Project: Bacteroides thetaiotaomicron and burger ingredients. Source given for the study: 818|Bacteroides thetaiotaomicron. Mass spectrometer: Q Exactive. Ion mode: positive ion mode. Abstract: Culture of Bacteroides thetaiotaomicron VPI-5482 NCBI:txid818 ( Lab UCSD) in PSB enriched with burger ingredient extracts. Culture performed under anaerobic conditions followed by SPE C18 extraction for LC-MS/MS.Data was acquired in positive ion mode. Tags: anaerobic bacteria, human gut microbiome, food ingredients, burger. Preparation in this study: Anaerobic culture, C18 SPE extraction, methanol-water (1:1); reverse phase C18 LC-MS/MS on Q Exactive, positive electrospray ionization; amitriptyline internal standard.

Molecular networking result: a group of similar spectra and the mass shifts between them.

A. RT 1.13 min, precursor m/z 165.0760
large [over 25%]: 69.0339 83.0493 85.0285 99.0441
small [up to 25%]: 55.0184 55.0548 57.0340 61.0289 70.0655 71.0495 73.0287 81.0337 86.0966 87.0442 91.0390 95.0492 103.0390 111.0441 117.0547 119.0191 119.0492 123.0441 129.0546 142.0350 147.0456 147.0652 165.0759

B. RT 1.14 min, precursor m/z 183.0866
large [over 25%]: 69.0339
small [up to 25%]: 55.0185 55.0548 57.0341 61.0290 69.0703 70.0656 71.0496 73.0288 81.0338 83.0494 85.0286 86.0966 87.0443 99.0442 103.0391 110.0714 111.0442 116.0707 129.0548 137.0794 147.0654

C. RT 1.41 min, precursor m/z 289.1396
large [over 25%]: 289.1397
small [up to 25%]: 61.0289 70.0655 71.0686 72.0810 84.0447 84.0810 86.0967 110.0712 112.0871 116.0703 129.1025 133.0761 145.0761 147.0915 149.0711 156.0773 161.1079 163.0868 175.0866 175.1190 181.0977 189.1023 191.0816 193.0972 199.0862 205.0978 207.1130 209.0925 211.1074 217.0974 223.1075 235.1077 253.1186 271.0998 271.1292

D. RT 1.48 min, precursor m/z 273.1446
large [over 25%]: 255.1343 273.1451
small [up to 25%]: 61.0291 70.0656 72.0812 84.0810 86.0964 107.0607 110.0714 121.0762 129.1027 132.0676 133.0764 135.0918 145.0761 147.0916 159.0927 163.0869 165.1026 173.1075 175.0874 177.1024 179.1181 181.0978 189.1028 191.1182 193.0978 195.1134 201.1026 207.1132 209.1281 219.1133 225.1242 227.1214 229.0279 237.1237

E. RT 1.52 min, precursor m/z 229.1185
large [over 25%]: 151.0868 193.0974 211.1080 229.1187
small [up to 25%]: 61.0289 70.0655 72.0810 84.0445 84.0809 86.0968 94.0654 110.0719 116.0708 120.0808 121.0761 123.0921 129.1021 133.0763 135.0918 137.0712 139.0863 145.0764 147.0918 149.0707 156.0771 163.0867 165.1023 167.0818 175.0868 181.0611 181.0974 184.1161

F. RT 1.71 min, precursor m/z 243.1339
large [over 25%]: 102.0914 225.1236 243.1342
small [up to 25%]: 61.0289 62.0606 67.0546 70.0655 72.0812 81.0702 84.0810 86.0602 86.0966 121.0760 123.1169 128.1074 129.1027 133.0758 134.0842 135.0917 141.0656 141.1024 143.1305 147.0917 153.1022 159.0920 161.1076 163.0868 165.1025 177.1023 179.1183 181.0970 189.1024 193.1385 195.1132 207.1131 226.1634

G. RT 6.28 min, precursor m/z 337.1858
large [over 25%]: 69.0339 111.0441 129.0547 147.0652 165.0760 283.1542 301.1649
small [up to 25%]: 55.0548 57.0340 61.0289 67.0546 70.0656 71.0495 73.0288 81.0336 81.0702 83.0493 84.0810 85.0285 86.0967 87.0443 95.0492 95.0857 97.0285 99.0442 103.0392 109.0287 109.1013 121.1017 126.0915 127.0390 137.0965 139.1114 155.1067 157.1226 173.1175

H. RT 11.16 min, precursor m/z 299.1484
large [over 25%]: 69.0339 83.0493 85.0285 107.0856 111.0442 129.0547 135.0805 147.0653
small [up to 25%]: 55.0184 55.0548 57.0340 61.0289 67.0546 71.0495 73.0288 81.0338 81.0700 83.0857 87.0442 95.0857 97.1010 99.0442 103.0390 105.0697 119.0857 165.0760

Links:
A to B: +18.0106, +H2O
B to C: +106.0530, +C6H6N2
B to G: +154.0992, +C9H14O2
D to C: +15.9951, +O
H to G: +38.0374, +H6O2
E to D: +44.0260, +C2H4O
F to D: +30.0106, +CH2O

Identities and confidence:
B: C6H14O6, [M+H]+: Mannitol or an isomer (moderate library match). OCC(O)C(O)C(O)C(O)CO
A: Fragment formulas: 99.0441 C5H7O2+, 85.0285 C4H5O2+, 83.0493 C5H7O+, 69.0339 C4H5O+. Composition C6H13O5+; not identified further. Class: Organooxygen compounds.
C: Likely formula C12H20N2O6 ([M+H]+, ion C12H21N2O6+).
G: Ion formula probably C15H29O8+.
D: Fragment formulas: 255.1343 C12H19N2O4+, 237.1237 C12H17N2O3+, 219.1133 C12H15N2O2+, 177.1024 C10H13N2O+, 165.1026 C9H13N2O+, 147.0916 C9H11N2+. Likely formula C12H20N2O5 ([M+H]+, ion C12H21N2O5+).
H: Fragment formulas: 135.0805 C9H11O+, 129.0547 C6H9O3+, 69.0339 C4H5O+. Likely formula C15H22O6 ([M+H]+, ion C15H23O6+).
E: Likely formula C10H16N2O4 ([M+H]+, ion C10H17N2O4+).
F: Likely formula C11H18N2O4 ([M+H]+, ion C11H19N2O4+).
